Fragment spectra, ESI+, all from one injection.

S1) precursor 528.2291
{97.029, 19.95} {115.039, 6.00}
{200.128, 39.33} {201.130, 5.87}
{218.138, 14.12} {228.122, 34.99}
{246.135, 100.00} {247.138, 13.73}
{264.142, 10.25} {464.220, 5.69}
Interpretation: Ion formula C21H38NO14+; adduct and structure open. Estimated probability 0.97. Eluted at 57 s.
Fragment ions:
97.029 = C5H5O2+
115.039 = C5H7O3+
200.128 = C10H18NO3+
246.135 = C11H20NO5+

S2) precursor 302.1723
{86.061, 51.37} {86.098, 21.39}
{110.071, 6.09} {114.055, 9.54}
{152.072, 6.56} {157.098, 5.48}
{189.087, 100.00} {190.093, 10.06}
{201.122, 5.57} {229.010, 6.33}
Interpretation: Ion C13H24N3O5+, likely [M+H]+ of C13H23N3O5; structure open. Likely class: Carboxylic acids and derivatives. Estimated probability 0.92. Eluted at 62 s.
Structure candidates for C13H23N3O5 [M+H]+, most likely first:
CC(C)CC(N)C(=O)N1CC(O)CC1C(=O)NCC(=O)O (in silico): 9%
CCC(C)C(N)C(=O)N1CC(O)CC1C(=O)NCC(=O)O (in silico): 6%
other: 85%
Fragment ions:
86.061 = C4H8NO+
114.055 = C5H8NO2+
157.098 = C7H13N2O2+
189.087 = C7H13N2O4+

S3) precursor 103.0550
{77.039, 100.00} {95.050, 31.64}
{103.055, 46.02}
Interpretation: Ion formula C8H7+; adduct and structure open. Estimated probability 0.99. Eluted at 65 s.
Fragment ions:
77.039 = C6H5+ (loss of C2H2)
103.055 = C8H7+ (precursor)

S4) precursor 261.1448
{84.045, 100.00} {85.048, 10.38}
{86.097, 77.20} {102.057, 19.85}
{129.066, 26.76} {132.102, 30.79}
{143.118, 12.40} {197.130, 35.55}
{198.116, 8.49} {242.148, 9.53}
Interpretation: Ion C11H21N2O5+, likely [M+H]+ of C11H20N2O5; structure open. Likely class: Carboxylic acids and derivatives. Estimated probability 0.94. Eluted at 73 s.
Structure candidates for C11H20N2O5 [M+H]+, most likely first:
Glu-Leu, CC(C)CC(NC(=O)C(N)CCC(=O)O)C(=O)O: 35%
other: 65%
Fragment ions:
84.045 = C4H6NO+
86.097 = C5H12N+
129.066 = C5H9N2O2+
132.102 = C6H14NO2+
143.118 = C7H15N2O+
197.130 = C10H17N2O2+ (loss of CH2O2 + H2O)

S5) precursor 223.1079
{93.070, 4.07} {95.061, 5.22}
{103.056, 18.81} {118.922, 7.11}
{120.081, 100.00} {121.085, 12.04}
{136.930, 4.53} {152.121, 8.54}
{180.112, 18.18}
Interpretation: Ion C11H15N2O3+, likely [M+H]+ of C11H14N2O3; structure open. Likely class: Carboxylic acids and derivatives. Estimated probability 0.94. Eluted at 81 s.
Fragment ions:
93.070 = C7H9+
95.061 = C5H7N2+
120.081 = C8H10N+

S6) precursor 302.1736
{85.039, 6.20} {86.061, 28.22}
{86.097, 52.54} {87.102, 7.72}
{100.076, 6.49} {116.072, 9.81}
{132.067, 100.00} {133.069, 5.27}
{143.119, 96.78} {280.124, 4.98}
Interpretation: Ion C13H24N3O5+, likely [M+H]+ of C13H23N3O5; structure open. Likely class: Carboxylic acids and derivatives. Estimated probability 0.95. Eluted at 103 s.
Structure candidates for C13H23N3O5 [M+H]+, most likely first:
CC(C)CC(NC(=O)CN)C(=O)N1CC(O)CC1C(=O)O: 27%
CCC(C)C(NC(=O)CN)C(=O)N1CC(O)CC1C(=O)O (in silico): 6%
other: 67%
Fragment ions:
86.061 = C4H8NO+
86.097 = C5H12N+
100.076 = C5H10NO+
116.072 = C5H10NO2+
132.067 = C5H10NO3+
143.119 = C7H15N2O+

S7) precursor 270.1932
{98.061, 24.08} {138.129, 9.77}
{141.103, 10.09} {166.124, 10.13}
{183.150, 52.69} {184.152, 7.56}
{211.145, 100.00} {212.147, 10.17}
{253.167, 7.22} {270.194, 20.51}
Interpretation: Ion C12H24N5O2+, likely [M+H]+ of C12H23N5O2; structure open. Likely class: Carboxylic acids and derivatives. Estimated probability 0.97. Eluted at 110 s.
Structure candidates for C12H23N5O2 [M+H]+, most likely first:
cyclo(L-Leu-Arg), CC(C)CC1NC(=O)C(CCCNC(=N)N)NC1=O: 44%
CCC(C)C1NC(=O)C(CCCNC(=N)N)NC1=O (in silico): 7%
other: 49%
Fragment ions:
98.061 = C5H8NO+
138.129 = C9H16N+
141.103 = C7H13N2O+
166.124 = C10H16NO+
183.150 = C10H19N2O+ (loss of C2H5N3O)
211.145 = C11H19N2O2+ (loss of CH5N3)
253.167 = C12H21N4O2+ (loss of NH3)
270.194 = C12H24N5O2+ (precursor)

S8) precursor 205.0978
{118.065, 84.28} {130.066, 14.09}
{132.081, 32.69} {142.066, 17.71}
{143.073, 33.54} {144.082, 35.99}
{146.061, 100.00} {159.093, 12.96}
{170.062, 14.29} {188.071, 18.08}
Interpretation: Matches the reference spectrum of Tryptophan. Formula C11H12N2O2, ion [M+H]+, structure NC(Cc1c[nH]c2ccccc12)C(=O)O. Eluted at 121 s.
Fragment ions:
118.065 = C8H8N+ (loss of C3H5NO2)
130.066 = C9H8N+ indolylmethyl (quinolinium)
132.081 = C9H10N+ (loss of C2H3NO2)
142.066 = C10H8N+ (loss of CH5NO2)
143.073 = C10H9N+•
144.082 = C10H10N+ (loss of CH3NO2)
146.061 = C9H8NO+ (loss of C2H5NO)
159.093 = C10H11N2+ tryptophan immonium
170.062 = C11H8NO+ (loss of H2O + NH3)
188.071 = C11H10NO2+ (loss of NH3)

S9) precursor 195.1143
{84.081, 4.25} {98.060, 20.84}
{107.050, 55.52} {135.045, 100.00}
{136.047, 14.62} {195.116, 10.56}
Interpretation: Ion formula C10H15N2O2+; adduct and structure open. Estimated probability 1.00. Eluted at 134 s.
Structure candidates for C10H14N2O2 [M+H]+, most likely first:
O=C1C2CCCN2C(=O)C2CCCN12: 47%
C=CCC1NC(=O)C2CCCN2C1=O: 5%
3,6-bis(prop-2-enyl)piperazine-2,5-dione, C=CCC1NC(=O)C(CC=C)NC1=O: 4%
other: 44%
Fragment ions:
84.081 = C5H10N+
98.060 = C5H8NO+ (loss of C5H7NO)
107.050 = C7H7O+ (loss of C3H8N2O)
135.045 = C8H7O2+ (loss of C2H8N2)
195.116 = C10H15N2O2+ (precursor)

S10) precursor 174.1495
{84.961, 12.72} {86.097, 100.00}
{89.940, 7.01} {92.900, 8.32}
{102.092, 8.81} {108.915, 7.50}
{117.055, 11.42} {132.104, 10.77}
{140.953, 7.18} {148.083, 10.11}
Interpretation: Ion C9H20NO2+, likely [M+H]+ of C9H19NO2; structure open. Estimated probability 0.90. Eluted at 156 s.
Fragment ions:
86.097 = C5H12N+ (loss of C4H8O2)
102.092 = C5H12NO+ (loss of C4H8O)

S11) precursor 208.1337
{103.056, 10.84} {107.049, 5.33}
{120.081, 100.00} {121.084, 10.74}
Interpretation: Ion formula C12H18NO2+; adduct and structure open. Likely class: Carboxylic acids and derivatives. Estimated probability 1.00. Eluted at 162 s.
Fragment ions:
107.049 = C7H7O+
120.081 = C8H10N+ (loss of C4H8O2)

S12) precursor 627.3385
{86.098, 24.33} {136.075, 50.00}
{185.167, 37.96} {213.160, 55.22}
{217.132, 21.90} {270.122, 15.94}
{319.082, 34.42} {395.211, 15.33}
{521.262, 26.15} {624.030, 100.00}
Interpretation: No confident match or formula. Eluted at 163 s.

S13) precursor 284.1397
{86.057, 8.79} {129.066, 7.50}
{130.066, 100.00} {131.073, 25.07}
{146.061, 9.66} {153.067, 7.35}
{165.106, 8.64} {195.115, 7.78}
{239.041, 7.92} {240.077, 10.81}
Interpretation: Ion C16H18N3O2+, likely [M+H]+ of C16H17N3O2; structure open. Estimated probability 0.91. Eluted at 167 s.
Structure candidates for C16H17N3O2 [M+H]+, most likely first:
cyclo(L-Trp-L-Pro), O=C1NC(Cc2c[nH]c3ccccc23)C(=O)N2CCCC12: 7%
CC=C1NC(=O)C(Cc2c[nH]c3ccccc23)N(C)C1=O: 4%
other: 89%
Fragment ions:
129.066 = C5H9N2O2+
130.066 = C9H8N+
131.073 = C9H9N+•
146.061 = C9H8NO+
153.067 = C7H9N2O2+
195.115 = C10H15N2O2+ (loss of C6H3N)
240.077 = C13H10N3O2+ (loss of C3H8)

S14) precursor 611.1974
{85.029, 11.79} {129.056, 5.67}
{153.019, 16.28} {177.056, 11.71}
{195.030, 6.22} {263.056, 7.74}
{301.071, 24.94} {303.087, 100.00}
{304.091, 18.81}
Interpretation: [M+H]+ of Hesperidin (C28H34O15); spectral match. COc1ccc(C2CC(=O)c3c(O)cc(OC4OC(COC5OC(C)C(O)C(O)C5O)C(O)C(O)C4O)cc3O2)cc1O The spectrum does not separate it from Neohesperidin (COc1ccc(C2CC(=O)c3c(O)cc(OC4OC(CO)C(O)C(O)C4OC4OC(C)C(O)C(O)C4O)cc3O2)cc1O). Eluted at 171 s.
Fragment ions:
85.029 = C4H5O2+
129.056 = C6H9O3+
153.019 = C7H5O4+
177.056 = C10H9O3+
195.030 = C9H7O5+
263.056 = C13H11O6+
301.071 = C16H13O6+
303.087 = C16H15O6+

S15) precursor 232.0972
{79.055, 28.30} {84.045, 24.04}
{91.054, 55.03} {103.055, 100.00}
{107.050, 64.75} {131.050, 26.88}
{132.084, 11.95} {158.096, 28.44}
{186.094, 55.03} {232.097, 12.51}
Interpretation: Ion formula C13H14NO3+; adduct and structure open. Estimated probability 0.94. Eluted at 174 s.
Fragment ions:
79.055 = C6H7+
84.045 = C4H6NO+
91.054 = C7H7+
103.055 = C8H7+
107.050 = C7H7O+
131.050 = C9H7O+
232.097 = C13H14NO3+ (precursor)

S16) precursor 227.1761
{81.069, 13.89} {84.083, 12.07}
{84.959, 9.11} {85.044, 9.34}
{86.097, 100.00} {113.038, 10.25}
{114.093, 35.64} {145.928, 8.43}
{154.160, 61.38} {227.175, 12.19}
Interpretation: Ion formula C12H23N2O2+; adduct and structure open. Likely class: Carboxylic acids and derivatives. Estimated probability 0.94. Eluted at 192 s.
Fragment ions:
81.069 = C6H9+
86.097 = C5H12N+
114.093 = C6H12NO+
154.160 = C10H20N+ (loss of C2H3NO2)
227.175 = C12H23N2O2+ (precursor)

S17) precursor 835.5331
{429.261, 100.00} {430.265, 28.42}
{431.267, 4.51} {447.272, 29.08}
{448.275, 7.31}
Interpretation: Ion formula C48H76NaO10+; adduct and structure open. Likely class: Steroids and steroid derivatives. Estimated probability 0.97. Eluted at 266 s.

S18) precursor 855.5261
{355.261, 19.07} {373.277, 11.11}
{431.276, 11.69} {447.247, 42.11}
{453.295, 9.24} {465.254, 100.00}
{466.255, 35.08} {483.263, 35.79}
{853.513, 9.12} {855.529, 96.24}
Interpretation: Not annotated. Eluted at 297 s.

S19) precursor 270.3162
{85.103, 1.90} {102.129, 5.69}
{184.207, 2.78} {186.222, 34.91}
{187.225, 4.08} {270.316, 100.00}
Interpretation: Ion formula C18H40N+; adduct and structure open. Likely class: Organonitrogen compounds. Estimated probability 1.00. Eluted at 324 s.
Fragment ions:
102.129 = C6H16N+
184.207 = C12H26N+ (loss of C6H14)
186.222 = C12H28N+ (loss of C6H12)
270.316 = C18H40N+ (precursor)

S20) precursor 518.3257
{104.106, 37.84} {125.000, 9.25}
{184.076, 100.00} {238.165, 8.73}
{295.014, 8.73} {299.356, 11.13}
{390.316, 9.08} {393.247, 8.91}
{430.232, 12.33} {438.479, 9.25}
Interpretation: Lipid: LPC 18:3 (C26H48NO7P, [M+H]+). Eluted at 340 s.
Fragment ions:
125.000 = C2H6O4P+
390.316 = C21H45NO3P+

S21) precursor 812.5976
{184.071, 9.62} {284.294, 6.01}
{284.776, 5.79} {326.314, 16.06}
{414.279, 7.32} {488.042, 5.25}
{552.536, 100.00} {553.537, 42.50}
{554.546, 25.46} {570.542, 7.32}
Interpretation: Not annotated. Eluted at 346 s.

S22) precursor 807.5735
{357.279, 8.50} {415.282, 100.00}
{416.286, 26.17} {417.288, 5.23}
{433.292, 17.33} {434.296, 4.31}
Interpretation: Ion formula C48H80NaO8+; adduct and structure open. Likely class: Steroids and steroid derivatives. Estimated probability 0.97. Eluted at 355 s.
Fragment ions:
415.282 = C24H40NaO4+

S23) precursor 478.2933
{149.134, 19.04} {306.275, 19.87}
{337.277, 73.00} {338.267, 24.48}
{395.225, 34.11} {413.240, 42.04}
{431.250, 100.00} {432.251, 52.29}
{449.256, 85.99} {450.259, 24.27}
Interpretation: [M+H]+ of LPE 18:2, C23H44NO7P (rule-based lipid annotation). Eluted at 359 s.
Fragment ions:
149.134 = C11H17+
337.277 = C21H37O3+
395.225 = C21H34NO4P+•
432.251 = C21H39NO6P+ (loss of C2H6O)

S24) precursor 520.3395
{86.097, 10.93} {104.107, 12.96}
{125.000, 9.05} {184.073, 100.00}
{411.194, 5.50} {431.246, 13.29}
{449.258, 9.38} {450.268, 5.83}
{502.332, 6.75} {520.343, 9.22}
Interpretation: Fragments are those of a lysophosphatidylcholine. Mass fits LPC 18:2, C26H50NO7P, as [M+H]+. Double-bond position and branching are not determined. Eluted at 360 s.
Fragment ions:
86.097 = C5H12N+
104.107 = C5H14NO+
125.000 = C2H6O4P+
184.073 = C5H15NO4P+
431.246 = C21H38NO6P+•
502.332 = C26H49NO6P+ (loss of H2O)
520.343 = C26H51NO7P+ (precursor)

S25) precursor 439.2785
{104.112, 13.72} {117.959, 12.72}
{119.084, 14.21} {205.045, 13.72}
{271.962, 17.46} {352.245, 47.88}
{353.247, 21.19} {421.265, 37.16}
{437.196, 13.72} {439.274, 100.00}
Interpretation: Unassigned. Eluted at 362 s.

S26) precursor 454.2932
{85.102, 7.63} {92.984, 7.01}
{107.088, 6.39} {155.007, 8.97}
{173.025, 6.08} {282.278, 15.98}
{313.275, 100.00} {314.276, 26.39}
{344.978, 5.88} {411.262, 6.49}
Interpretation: Lipid: LPE 16:0 (C21H44NO7P, [M+H]+). Branching and the place of the chain on the backbone are not determined. Eluted at 370 s.
Fragment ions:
85.102 = C6H13+
313.275 = C19H37O3+

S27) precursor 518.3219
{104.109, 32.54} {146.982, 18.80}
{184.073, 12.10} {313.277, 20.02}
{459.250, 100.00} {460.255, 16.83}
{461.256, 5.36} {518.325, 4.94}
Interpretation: [M+Na]+ of LPC 16:0, C24H50NO7P. Estimated probability 0.93. Eluted at 372 s.
Fragment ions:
146.982 = C2H5NaO4P+
313.277 = C19H37O3+
459.250 = C21H41NaO7P+ (loss of C3H9N)
518.325 = C24H50NNaO7P+ (precursor)

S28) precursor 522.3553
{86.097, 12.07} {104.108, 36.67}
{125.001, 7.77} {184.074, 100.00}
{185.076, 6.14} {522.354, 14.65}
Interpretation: Lipid: LPC 18:1 (C26H52NO7P, [M+H]+). The chain is known only by its carbons and double bonds. Eluted at 380 s.
Fragment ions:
86.097 = C5H12N+
104.108 = C5H14NO+
125.001 = C2H6O4P+
184.074 = C5H15NO4P+
522.354 = C26H53NO7P+ (precursor)

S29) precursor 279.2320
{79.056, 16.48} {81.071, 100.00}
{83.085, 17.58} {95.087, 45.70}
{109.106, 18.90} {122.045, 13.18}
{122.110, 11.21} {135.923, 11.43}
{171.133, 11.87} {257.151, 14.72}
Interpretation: Ion formula C18H31O2+; adduct and structure open. Estimated probability 0.99. Eluted at 381 s.
Fragment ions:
81.071 = C6H9+
95.087 = C7H11+

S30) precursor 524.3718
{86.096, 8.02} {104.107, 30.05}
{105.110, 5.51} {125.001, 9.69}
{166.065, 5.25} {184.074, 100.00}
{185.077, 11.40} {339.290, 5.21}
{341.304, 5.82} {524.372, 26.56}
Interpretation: Fragments are those of a lysophosphatidylcholine. Mass fits LPC 18:0, C26H54NO7P, as [M+H]+. The spectrum gives chain length, not branching or attachment site. Eluted at 395 s.
Fragment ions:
86.096 = C5H12N+
104.107 = C5H14NO+
125.001 = C2H6O4P+
166.065 = C5H13NO3P+
184.074 = C5H15NO4P+
339.290 = C21H39O3+
524.372 = C26H55NO7P+ (precursor)

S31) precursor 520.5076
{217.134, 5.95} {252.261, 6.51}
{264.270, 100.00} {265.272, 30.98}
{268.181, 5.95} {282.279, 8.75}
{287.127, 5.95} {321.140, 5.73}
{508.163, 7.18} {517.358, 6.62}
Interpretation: Level 3: Cer 18:1;O2/16:0 | C34H67NO3 | [M+H-H2O]+. Double-bond positions are not determined. Eluted at 412 s.
Fragment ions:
264.270 = C18H34N+
282.279 = C18H36NO+

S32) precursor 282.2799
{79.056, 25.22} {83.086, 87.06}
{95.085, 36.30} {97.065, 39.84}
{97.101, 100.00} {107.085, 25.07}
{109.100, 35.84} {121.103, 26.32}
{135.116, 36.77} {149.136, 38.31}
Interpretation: Ion formula C18H36NO+; adduct and structure open. Possibly formed in the source. Estimated probability 0.99. Eluted at 418 s.
Fragment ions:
79.056 = C6H7+
83.086 = C6H11+
97.065 = C6H9O+
97.101 = C7H13+
107.085 = C8H11+
121.103 = C9H13+

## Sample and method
Species: Bacteroides fragilis
Instrument: maXis
Strain: Bacteroides fragilis CL05T00C42
Extract: methanol
Time: 72 h anaerobic incubation
Method: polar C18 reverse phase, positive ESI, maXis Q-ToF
Medium: fecal culture medium with bile salts
Material: bacterial culture
Dataset: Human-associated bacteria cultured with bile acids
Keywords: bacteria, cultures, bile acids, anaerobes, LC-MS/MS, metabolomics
